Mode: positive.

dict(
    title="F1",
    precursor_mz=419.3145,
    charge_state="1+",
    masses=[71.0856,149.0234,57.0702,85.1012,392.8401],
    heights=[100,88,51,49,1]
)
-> Formula only (level 4): ion C26H43O4+; adduct uncertain. Elutes at 1658 s.
Annotated peaks: 57.0702 = C4H9+; 71.0856 = C5H11+; 85.1012 = C6H13+; 149.0234 = C8H5O3+

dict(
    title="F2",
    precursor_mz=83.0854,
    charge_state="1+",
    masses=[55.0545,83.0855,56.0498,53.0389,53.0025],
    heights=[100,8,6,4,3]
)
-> Ion formula C6H11+; adduct and structure open. Possibly formed in the source. (p = 0.99). Elutes at 1649 s.
Annotated peaks: 55.0545 = C4H7+; 83.0855 = C6H11+ (precursor)

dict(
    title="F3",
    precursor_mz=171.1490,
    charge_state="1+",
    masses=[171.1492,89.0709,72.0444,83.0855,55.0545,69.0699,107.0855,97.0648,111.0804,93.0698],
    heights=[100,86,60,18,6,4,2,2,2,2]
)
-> Ion C9H19N2O+, likely [M+H]+ of C9H18N2O; structure open. (p = 0.90). Elutes at 1641 s.
Annotated peaks: 55.0545 = C4H7+; 69.0699 = C5H9+; 72.0444 = C3H6NO+; 83.0855 = C6H11+; 89.0709 = C3H9N2O+; 171.1492 = C9H19N2O+ (precursor)
Structure candidates for C9H18N2O [M+H]+, most likely first: 3-Cyclohexyl-1,1-dimethylurea, CN(C)C(=O)NC1CCCCC1: 28%; other: 72%

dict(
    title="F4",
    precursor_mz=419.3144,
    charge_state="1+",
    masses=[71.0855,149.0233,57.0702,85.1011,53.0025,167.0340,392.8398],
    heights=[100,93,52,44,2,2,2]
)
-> The ion is best explained as C26H43O4+. Elutes at 1680 s.
Annotated peaks: 57.0702 = C4H9+; 71.0855 = C5H11+; 85.1011 = C6H13+; 149.0233 = C8H5O3+

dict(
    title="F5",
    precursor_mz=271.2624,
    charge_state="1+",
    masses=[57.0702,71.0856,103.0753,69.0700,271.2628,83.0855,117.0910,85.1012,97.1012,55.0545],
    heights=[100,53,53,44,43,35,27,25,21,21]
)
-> Ion C17H35O2+, likely [M+H]+ of C17H34O2; structure open. Likely class: Fatty Acyls. (p = 0.99). Elutes at 1653 s.
Annotated peaks: 55.0545 = C4H7+; 57.0702 = C4H9+; 69.0700 = C5H9+; 71.0856 = C5H11+; 83.0855 = C6H11+; 85.1012 = C6H13+; 97.1012 = C7H13+; 103.0753 = C5H11O2+; 117.0910 = C6H13O2+; 271.2628 = C17H35O2+ (precursor)
Structure candidates for C17H34O2 [M+H]+, most likely first: Methyl hexadecanoate, CCCCCCCCCCCCCCCC(=O)OC: 26%; other: 74%

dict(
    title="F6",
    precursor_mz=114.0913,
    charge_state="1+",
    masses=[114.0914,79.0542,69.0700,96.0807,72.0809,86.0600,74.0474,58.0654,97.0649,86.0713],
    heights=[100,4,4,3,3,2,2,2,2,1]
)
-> Ion formula C6H12NO+; adduct and structure open. (p = 1.00). Elutes at 1662 s.
Annotated peaks: 58.0654 = C3H8N+; 69.0700 = C5H9+; 72.0809 = C4H10N+; 79.0542 = C6H7+; 86.0600 = C4H8NO+; 96.0807 = C6H10N+; 97.0649 = C6H9O+; 114.0914 = C6H12NO+ (precursor)

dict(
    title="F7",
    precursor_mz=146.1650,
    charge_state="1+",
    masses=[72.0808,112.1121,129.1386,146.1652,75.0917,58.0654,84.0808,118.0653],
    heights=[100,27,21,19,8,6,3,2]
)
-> Level 2: spermidine | C7H19N3 | [M+H]+ | NCCCCNCCCN. Belongs to Organic nitrogen compounds / Organonitrogen compounds. Elutes at 1657 s.
Annotated peaks: 58.0654 = C3H8N+; 72.0808 = C4H10N+ (*CCCCN); 75.0917 = C3H11N2+; 129.1386 = C7H17N2+; 146.1652 = C7H20N3+ (precursor)

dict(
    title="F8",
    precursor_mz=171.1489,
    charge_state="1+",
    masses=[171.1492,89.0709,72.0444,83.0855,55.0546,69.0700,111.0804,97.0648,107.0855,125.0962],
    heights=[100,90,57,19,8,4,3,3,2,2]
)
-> Ion C9H19N2O+, likely [M+H]+ of C9H18N2O; structure open. (p = 0.92). Elutes at 1656 s.
Annotated peaks: 55.0546 = C4H7+; 69.0700 = C5H9+; 72.0444 = C3H6NO+; 83.0855 = C6H11+; 89.0709 = C3H9N2O+; 171.1492 = C9H19N2O+ (precursor)
Structure candidates for C9H18N2O [M+H]+, most likely first: 3-Cyclohexyl-1,1-dimethylurea, CN(C)C(=O)NC1CCCCC1: 50%; other: 50%

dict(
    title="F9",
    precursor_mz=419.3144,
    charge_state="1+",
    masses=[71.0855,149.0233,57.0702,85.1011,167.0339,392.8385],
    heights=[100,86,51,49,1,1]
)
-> The ion is best explained as C26H43O4+. Elutes at 1673 s.
Annotated peaks: 57.0702 = C4H9+; 71.0855 = C5H11+; 85.1011 = C6H13+; 149.0233 = C8H5O3+

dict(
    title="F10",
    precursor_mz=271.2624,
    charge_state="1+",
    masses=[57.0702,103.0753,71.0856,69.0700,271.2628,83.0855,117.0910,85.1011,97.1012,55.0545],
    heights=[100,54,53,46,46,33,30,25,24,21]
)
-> Ion C17H35O2+, likely [M+H]+ of C17H34O2; structure open. Likely class: Fatty Acyls. (p = 0.99). Elutes at 1668 s.
Annotated peaks: 55.0545 = C4H7+; 57.0702 = C4H9+; 69.0700 = C5H9+; 71.0856 = C5H11+; 83.0855 = C6H11+; 85.1011 = C6H13+; 97.1012 = C7H13+; 103.0753 = C5H11O2+; 117.0910 = C6H13O2+; 271.2628 = C17H35O2+ (precursor)
Structure candidates for C17H34O2 [M+H]+, most likely first: Methyl hexadecanoate, CCCCCCCCCCCCCCCC(=O)OC: 26%; other: 74%

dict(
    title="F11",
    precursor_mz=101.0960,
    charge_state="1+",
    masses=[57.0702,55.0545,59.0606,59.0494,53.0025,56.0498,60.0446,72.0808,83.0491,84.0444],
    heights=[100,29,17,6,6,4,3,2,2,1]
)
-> Ion C6H13O+, likely [M+H]+ of C6H12O; structure open. Likely class: Organooxygen compounds. (p = 0.91). Elutes at 1660 s.
Annotated peaks: 55.0545 = C4H7+; 57.0702 = C4H9+; 59.0494 = C3H7O+
Structure candidates, most likely first: n-Butyl vinyl ether, C=COCCCC as [M+H]+: 16%; 2-Butoxyethanol, CCCCOCCO as [M+H-H2O]+: 4%; 1-ethenoxy-2-methylpropane, C=COCC(C)C as [M+H]+: 4%; 3-methylpentanal, CCC(C)CC=O as [M+H]+: 3%; 3,3-Dimethylbutyraldehyde, CC(C)(C)CC=O as [M+H]+: 3%; other: 70%

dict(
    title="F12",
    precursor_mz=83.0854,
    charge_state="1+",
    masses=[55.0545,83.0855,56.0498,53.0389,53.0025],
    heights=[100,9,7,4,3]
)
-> Ion formula C6H11+; adduct and structure open. Possibly formed in the source. (p = 0.99). Elutes at 1663 s.
Annotated peaks: 55.0545 = C4H7+; 83.0855 = C6H11+ (precursor)

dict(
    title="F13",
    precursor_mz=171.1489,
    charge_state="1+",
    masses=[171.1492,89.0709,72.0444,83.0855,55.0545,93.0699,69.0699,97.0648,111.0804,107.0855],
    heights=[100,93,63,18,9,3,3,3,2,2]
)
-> Ion C9H19N2O+, likely [M+H]+ of C9H18N2O; structure open. (p = 0.90). Elutes at 1663 s.
Annotated peaks: 55.0545 = C4H7+; 72.0444 = C3H6NO+; 83.0855 = C6H11+; 89.0709 = C3H9N2O+; 171.1492 = C9H19N2O+ (precursor)
Structure candidates for C9H18N2O [M+H]+, most likely first: 3-Cyclohexyl-1,1-dimethylurea, CN(C)C(=O)NC1CCCCC1: 28%; other: 72%

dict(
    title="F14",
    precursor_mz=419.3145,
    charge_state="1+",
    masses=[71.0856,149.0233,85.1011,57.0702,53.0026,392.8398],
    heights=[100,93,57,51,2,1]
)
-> Precursor ion composition C26H43O4+; no structure assigned. Elutes at 1643 s.
Annotated peaks: 57.0702 = C4H9+; 71.0856 = C5H11+; 85.1011 = C6H13+; 149.0233 = C8H5O3+

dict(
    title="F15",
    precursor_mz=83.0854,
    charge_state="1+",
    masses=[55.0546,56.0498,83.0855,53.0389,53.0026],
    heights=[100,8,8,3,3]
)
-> Ion formula C6H11+; adduct and structure open. Possibly formed in the source. (p = 0.99). Elutes at 1656 s.
Annotated peaks: 55.0546 = C4H7+; 83.0855 = C6H11+ (precursor)

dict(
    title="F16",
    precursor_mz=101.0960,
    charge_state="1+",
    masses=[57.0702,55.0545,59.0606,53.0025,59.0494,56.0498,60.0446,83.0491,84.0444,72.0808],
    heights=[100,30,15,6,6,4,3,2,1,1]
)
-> Ion C6H13O+, likely [M+H]+ of C6H12O; structure open. Likely class: Organooxygen compounds. (p = 0.91). Elutes at 1675 s.
Annotated peaks: 55.0545 = C4H7+; 57.0702 = C4H9+; 59.0494 = C3H7O+
Structure candidates, most likely first: n-Butyl vinyl ether, C=COCCCC as [M+H]+: 16%; 2-Butoxyethanol, CCCCOCCO as [M+H-H2O]+: 4%; 1-ethenoxy-2-methylpropane, C=COCC(C)C as [M+H]+: 4%; 3-methylpentanal, CCC(C)CC=O as [M+H]+: 3%; 3,3-Dimethylbutyraldehyde, CC(C)(C)CC=O as [M+H]+: 3%; other: 70%

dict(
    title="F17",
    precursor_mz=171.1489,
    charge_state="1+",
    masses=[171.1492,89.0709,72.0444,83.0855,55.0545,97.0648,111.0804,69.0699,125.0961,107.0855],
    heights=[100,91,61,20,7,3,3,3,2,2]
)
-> Ion C9H19N2O+, likely [M+H]+ of C9H18N2O; structure open. (p = 0.89). Elutes at 1685 s.
Annotated peaks: 55.0545 = C4H7+; 72.0444 = C3H6NO+; 83.0855 = C6H11+; 89.0709 = C3H9N2O+; 171.1492 = C9H19N2O+ (precursor)
Structure candidates for C9H18N2O [M+H]+, most likely first: 3-Cyclohexyl-1,1-dimethylurea, CN(C)C(=O)NC1CCCCC1: 28%; other: 72%

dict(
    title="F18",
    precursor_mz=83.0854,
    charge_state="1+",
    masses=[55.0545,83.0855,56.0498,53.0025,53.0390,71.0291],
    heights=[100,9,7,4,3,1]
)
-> Ion formula C6H11+; adduct and structure open. Possibly formed in the source. (p = 0.99). Elutes at 1671 s.
Annotated peaks: 55.0545 = C4H7+; 83.0855 = C6H11+ (precursor)

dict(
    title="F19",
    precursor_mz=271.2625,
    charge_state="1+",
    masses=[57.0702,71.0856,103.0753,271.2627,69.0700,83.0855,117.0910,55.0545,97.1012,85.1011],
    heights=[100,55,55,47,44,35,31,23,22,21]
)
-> Ion C17H35O2+, likely [M+H]+ of C17H34O2; structure open. Likely class: Fatty Acyls. (p = 0.99). Elutes at 1660 s.
Annotated peaks: 55.0545 = C4H7+; 57.0702 = C4H9+; 69.0700 = C5H9+; 71.0856 = C5H11+; 83.0855 = C6H11+; 85.1011 = C6H13+; 97.1012 = C7H13+; 103.0753 = C5H11O2+; 117.0910 = C6H13O2+; 271.2627 = C17H35O2+ (precursor)
Structure candidates for C17H34O2 [M+H]+, most likely first: Methyl hexadecanoate, CCCCCCCCCCCCCCCC(=O)OC: 26%; other: 74%

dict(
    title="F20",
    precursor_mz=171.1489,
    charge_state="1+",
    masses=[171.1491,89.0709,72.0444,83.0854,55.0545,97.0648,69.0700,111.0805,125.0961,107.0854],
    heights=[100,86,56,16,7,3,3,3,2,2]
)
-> Ion C9H19N2O+, likely [M+H]+ of C9H18N2O; structure open. (p = 0.92). Elutes at 1677 s.
Annotated peaks: 55.0545 = C4H7+; 72.0444 = C3H6NO+; 83.0854 = C6H11+; 89.0709 = C3H9N2O+; 171.1491 = C9H19N2O+ (precursor)
Structure candidates for C9H18N2O [M+H]+, most likely first: 3-Cyclohexyl-1,1-dimethylurea, CN(C)C(=O)NC1CCCCC1: 49%; other: 51%

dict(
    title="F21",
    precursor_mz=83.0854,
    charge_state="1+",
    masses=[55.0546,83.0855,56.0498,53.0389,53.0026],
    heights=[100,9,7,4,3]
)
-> Ion formula C6H11+; adduct and structure open. Possibly formed in the source. (p = 0.99). Elutes at 1685 s.
Annotated peaks: 55.0546 = C4H7+; 83.0855 = C6H11+ (precursor)

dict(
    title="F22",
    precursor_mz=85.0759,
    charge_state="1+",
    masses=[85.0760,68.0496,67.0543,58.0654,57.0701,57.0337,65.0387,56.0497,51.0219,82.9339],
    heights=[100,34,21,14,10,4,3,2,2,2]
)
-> Ion C4H9N2+, likely [M+H]+ of C4H8N2; structure open. (p = 0.95). Elutes at 1666 s.
Annotated peaks: 56.0497 = C3H6N+; 58.0654 = C3H8N+; 68.0496 = C4H6N+; 85.0760 = C4H9N2+ (precursor)
Structure candidates for C4H8N2 [M+H]+, most likely first: 4-aminobutanenitrile, N#CCCCN: 11%; other: 89%

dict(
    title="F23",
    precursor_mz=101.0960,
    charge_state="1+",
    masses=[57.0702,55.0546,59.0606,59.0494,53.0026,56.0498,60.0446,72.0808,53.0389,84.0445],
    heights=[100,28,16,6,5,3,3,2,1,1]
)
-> Ion C6H13O+, likely [M+H]+ of C6H12O; structure open. Likely class: Organooxygen compounds. (p = 0.91). Elutes at 1667 s.
Annotated peaks: 55.0546 = C4H7+; 57.0702 = C4H9+; 59.0494 = C3H7O+
Structure candidates, most likely first: n-Butyl vinyl ether, C=COCCCC as [M+H]+: 16%; 2-Butoxyethanol, CCCCOCCO as [M+H-H2O]+: 4%; 1-ethenoxy-2-methylpropane, C=COCC(C)C as [M+H]+: 4%; 3-methylpentanal, CCC(C)CC=O as [M+H]+: 3%; 3,3-Dimethylbutyraldehyde, CC(C)(C)CC=O as [M+H]+: 3%; other: 70%

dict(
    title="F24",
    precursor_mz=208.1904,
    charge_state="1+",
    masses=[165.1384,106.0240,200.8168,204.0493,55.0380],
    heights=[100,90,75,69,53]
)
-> Unknown. Elutes at 1652 s.

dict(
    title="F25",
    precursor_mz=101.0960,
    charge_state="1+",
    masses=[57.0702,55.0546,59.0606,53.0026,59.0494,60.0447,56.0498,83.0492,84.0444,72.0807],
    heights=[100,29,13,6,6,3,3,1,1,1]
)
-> Ion C6H13O+, likely [M+H]+ of C6H12O; structure open. Likely class: Organooxygen compounds. (p = 0.91). Elutes at 1646 s.
Annotated peaks: 55.0546 = C4H7+; 57.0702 = C4H9+; 59.0494 = C3H7O+
Structure candidates, most likely first: n-Butyl vinyl ether, C=COCCCC as [M+H]+: 16%; 2-Butoxyethanol, CCCCOCCO as [M+H-H2O]+: 4%; 1-ethenoxy-2-methylpropane, C=COCC(C)C as [M+H]+: 4%; 3-methylpentanal, CCC(C)CC=O as [M+H]+: 3%; 3,3-Dimethylbutyraldehyde, CC(C)(C)CC=O as [M+H]+: 3%; other: 70%

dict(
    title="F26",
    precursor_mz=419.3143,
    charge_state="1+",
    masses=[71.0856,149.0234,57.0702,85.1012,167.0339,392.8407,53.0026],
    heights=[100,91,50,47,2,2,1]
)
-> Level 4: C26H43O4+. Elutes at 1651 s.
Annotated peaks: 57.0702 = C4H9+; 71.0856 = C5H11+; 85.1012 = C6H13+; 149.0234 = C8H5O3+

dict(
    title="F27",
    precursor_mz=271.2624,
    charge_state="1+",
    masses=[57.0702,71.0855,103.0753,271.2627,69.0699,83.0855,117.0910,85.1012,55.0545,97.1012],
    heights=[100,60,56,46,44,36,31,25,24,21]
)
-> Ion C17H35O2+, likely [M+H]+ of C17H34O2; structure open. Likely class: Fatty Acyls. (p = 0.99). Elutes at 1675 s.
Annotated peaks: 55.0545 = C4H7+; 57.0702 = C4H9+; 69.0699 = C5H9+; 71.0855 = C5H11+; 83.0855 = C6H11+; 85.1012 = C6H13+; 97.1012 = C7H13+; 103.0753 = C5H11O2+; 117.0910 = C6H13O2+; 271.2627 = C17H35O2+ (precursor)
Structure candidates for C17H34O2 [M+H]+, most likely first: Methyl hexadecanoate, CCCCCCCCCCCCCCCC(=O)OC: 26%; other: 74%

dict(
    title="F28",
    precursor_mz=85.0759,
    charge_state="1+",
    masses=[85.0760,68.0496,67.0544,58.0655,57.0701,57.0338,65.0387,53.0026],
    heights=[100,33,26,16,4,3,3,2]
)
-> Ion C4H9N2+, likely [M+H]+ of C4H8N2; structure open. (p = 0.95). Elutes at 1651 s.
Annotated peaks: 58.0655 = C3H8N+; 68.0496 = C4H6N+; 85.0760 = C4H9N2+ (precursor)
Structure candidates for C4H8N2 [M+H]+, most likely first: 4-aminobutanenitrile, N#CCCCN: 11%; other: 89%

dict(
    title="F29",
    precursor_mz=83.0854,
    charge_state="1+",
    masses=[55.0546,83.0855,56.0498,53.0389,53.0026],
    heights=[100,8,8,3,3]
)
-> Ion formula C6H11+; adduct and structure open. Possibly formed in the source. (p = 0.99). Elutes at 1641 s.
Annotated peaks: 55.0546 = C4H7+; 83.0855 = C6H11+ (precursor)

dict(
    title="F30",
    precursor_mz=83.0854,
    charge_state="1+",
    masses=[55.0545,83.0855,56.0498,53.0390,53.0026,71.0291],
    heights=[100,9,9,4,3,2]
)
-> Ion formula C6H11+; adduct and structure open. Possibly formed in the source. (p = 0.99). Elutes at 1678 s.
Annotated peaks: 55.0545 = C4H7+; 83.0855 = C6H11+ (precursor)

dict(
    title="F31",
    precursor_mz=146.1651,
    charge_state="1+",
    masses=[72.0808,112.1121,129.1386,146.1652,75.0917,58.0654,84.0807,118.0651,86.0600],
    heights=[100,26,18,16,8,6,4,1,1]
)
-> spermidine, C7H19N3, [M+H]+, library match (level 2). SMILES C(CCN)NCCCCN. Class: Organic nitrogen compounds / Organonitrogen compounds. Elutes at 1647 s.
Annotated peaks: 58.0654 = C3H8N+; 72.0808 = C4H10N+ (*CCCCN); 75.0917 = C3H11N2+; 129.1386 = C7H17N2+; 146.1652 = C7H20N3+ (precursor)

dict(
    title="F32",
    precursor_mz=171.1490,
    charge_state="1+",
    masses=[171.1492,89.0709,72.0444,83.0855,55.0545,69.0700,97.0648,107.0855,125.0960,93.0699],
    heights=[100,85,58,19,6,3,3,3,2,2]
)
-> Ion C9H19N2O+, likely [M+H]+ of C9H18N2O; structure open. (p = 0.90). Elutes at 1648 s.
Annotated peaks: 55.0545 = C4H7+; 72.0444 = C3H6NO+; 83.0855 = C6H11+; 89.0709 = C3H9N2O+; 171.1492 = C9H19N2O+ (precursor)
Structure candidates for C9H18N2O [M+H]+, most likely first: 3-Cyclohexyl-1,1-dimethylurea, CN(C)C(=O)NC1CCCCC1: 28%; other: 72%

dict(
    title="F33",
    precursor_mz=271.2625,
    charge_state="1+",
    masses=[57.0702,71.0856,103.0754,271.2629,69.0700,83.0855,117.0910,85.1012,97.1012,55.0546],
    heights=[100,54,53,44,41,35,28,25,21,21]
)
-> Ion C17H35O2+, likely [M+H]+ of C17H34O2; structure open. Likely class: Fatty Acyls. (p = 0.99). Elutes at 1646 s.
Annotated peaks: 55.0546 = C4H7+; 57.0702 = C4H9+; 69.0700 = C5H9+; 71.0856 = C5H11+; 83.0855 = C6H11+; 85.1012 = C6H13+; 97.1012 = C7H13+; 103.0754 = C5H11O2+; 117.0910 = C6H13O2+; 271.2629 = C17H35O2+ (precursor)
Structure candidates for C17H34O2 [M+H]+, most likely first: Methyl hexadecanoate, CCCCCCCCCCCCCCCC(=O)OC: 26%; other: 74%

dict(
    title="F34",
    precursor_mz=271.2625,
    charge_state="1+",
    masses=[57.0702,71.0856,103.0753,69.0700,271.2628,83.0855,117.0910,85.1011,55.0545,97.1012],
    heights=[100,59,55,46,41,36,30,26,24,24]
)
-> Ion C17H35O2+, likely [M+H]+ of C17H34O2; structure open. Likely class: Fatty Acyls. (p = 0.99). Elutes at 1682 s.
Annotated peaks: 55.0545 = C4H7+; 57.0702 = C4H9+; 69.0700 = C5H9+; 71.0856 = C5H11+; 83.0855 = C6H11+; 85.1011 = C6H13+; 97.1012 = C7H13+; 103.0753 = C5H11O2+; 117.0910 = C6H13O2+; 271.2628 = C17H35O2+ (precursor)
Structure candidates for C17H34O2 [M+H]+, most likely first: Methyl hexadecanoate, CCCCCCCCCCCCCCCC(=O)OC: 26%; other: 74%

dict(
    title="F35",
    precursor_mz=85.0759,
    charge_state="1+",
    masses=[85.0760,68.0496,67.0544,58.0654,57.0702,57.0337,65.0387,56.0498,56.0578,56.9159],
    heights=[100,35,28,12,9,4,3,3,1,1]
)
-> Ion C4H9N2+, likely [M+H]+ of C4H8N2; structure open. (p = 0.95). Elutes at 1644 s.
Annotated peaks: 56.0498 = C3H6N+; 58.0654 = C3H8N+; 68.0496 = C4H6N+; 85.0760 = C4H9N2+ (precursor)
Structure candidates for C4H8N2 [M+H]+, most likely first: 4-aminobutanenitrile, N#CCCCN: 11%; other: 89%

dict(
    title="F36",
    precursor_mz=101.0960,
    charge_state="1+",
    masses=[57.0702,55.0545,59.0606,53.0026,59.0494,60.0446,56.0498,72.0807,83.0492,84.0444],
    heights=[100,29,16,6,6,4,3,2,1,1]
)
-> Ion C6H13O+, likely [M+H]+ of C6H12O; structure open. Likely class: Organooxygen compounds. (p = 0.91). Elutes at 1653 s.
Annotated peaks: 55.0545 = C4H7+; 57.0702 = C4H9+; 59.0494 = C3H7O+
Structure candidates, most likely first: n-Butyl vinyl ether, C=COCCCC as [M+H]+: 16%; 2-Butoxyethanol, CCCCOCCO as [M+H-H2O]+: 4%; 1-ethenoxy-2-methylpropane, C=COCC(C)C as [M+H]+: 4%; 3-methylpentanal, CCC(C)CC=O as [M+H]+: 3%; 3,3-Dimethylbutyraldehyde, CC(C)(C)CC=O as [M+H]+: 3%; other: 70%

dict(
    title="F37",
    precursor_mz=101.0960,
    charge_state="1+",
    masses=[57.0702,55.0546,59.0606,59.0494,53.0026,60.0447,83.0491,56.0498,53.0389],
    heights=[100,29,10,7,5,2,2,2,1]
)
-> Ion C6H13O+, likely [M+H]+ of C6H12O; structure open. Likely class: Organooxygen compounds. (p = 0.91). Elutes at 1682 s.
Annotated peaks: 55.0546 = C4H7+; 57.0702 = C4H9+; 59.0494 = C3H7O+
Structure candidates, most likely first: n-Butyl vinyl ether, C=COCCCC as [M+H]+: 16%; 2-Butoxyethanol, CCCCOCCO as [M+H-H2O]+: 4%; 1-ethenoxy-2-methylpropane, C=COCC(C)C as [M+H]+: 4%; 3-methylpentanal, CCC(C)CC=O as [M+H]+: 3%; 3,3-Dimethylbutyraldehyde, CC(C)(C)CC=O as [M+H]+: 3%; other: 70%

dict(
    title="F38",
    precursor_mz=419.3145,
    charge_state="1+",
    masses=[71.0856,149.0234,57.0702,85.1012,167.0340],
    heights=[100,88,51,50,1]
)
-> Precursor ion composition C26H43O4+; no structure assigned. Elutes at 1665 s.
Annotated peaks: 57.0702 = C4H9+; 71.0856 = C5H11+; 85.1012 = C6H13+; 149.0234 = C8H5O3+

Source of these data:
Sample origin: Mus musculus
Instrument: Thermo Exactive Plus Orbitrap
Time: 9 h
Material: bone marrow-derived macrophages
Treatment: cystine starvation plus LPS
Genotype: wild type
Method: HILIC, positive mode
Run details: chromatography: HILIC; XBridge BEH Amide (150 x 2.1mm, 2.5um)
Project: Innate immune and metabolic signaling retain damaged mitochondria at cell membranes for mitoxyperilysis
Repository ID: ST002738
